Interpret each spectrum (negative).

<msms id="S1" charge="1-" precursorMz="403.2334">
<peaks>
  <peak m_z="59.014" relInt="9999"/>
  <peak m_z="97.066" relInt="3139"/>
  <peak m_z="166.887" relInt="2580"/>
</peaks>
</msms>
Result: Composition C20H35O8-; not identified further. Estimated probability 0.98. RT 19.7 min. Collision energy 30.
Peak assignments: 97.066 C6H9O- | 59.014 C2H3O2-

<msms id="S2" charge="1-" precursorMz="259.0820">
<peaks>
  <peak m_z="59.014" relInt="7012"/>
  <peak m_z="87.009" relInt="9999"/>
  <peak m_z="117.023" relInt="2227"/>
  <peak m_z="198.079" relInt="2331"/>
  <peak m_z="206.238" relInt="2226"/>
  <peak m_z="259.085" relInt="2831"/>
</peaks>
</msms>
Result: Composition C11H15O7-; not identified further. Estimated probability 0.96. RT 19.7 min. Collision energy 30.
Chance of each structure for C11H16O7 [M-H]-: 0.09 CC(=O)C1(O)OC(C)C(O)(C(C)=O)C1(O)C(C)=O | 0.06 CC(=O)OC1C(C)OC(O)(C(C)=O)C1(O)C(C)=O | 0.85 none of these
Peak assignments: 259.085 C11H15O7- (precursor) | 87.009 C3H3O3- | 59.014 C2H3O2-

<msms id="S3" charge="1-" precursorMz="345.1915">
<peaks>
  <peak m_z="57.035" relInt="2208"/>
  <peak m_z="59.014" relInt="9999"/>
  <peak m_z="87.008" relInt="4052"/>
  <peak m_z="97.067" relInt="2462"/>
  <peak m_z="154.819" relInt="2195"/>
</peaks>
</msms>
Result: Composition C17H29O7-; not identified further. Estimated probability 0.93. RT 19.7 min. Collision energy 30.
Peak assignments: 97.067 C6H9O- | 87.008 C3H3O3- | 59.014 C2H3O2- | 57.035 C3H5O-

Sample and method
Organism: Caenorhabditis elegans
Mass spectrometer: Thermo Orbitrap ID-X Tribrid
Study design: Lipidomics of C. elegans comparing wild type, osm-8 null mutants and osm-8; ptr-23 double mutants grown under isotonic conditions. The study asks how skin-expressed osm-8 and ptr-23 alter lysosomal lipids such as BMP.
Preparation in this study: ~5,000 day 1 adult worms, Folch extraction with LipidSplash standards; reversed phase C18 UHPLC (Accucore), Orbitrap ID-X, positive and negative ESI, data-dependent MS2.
Genotype: wild type
Medium: NGM plates with OP50, 51 mM NaCl
Time: day 1 adult
Material: whole worms (day 1 adults)
Method: negative mode lipidomics, C18
Title: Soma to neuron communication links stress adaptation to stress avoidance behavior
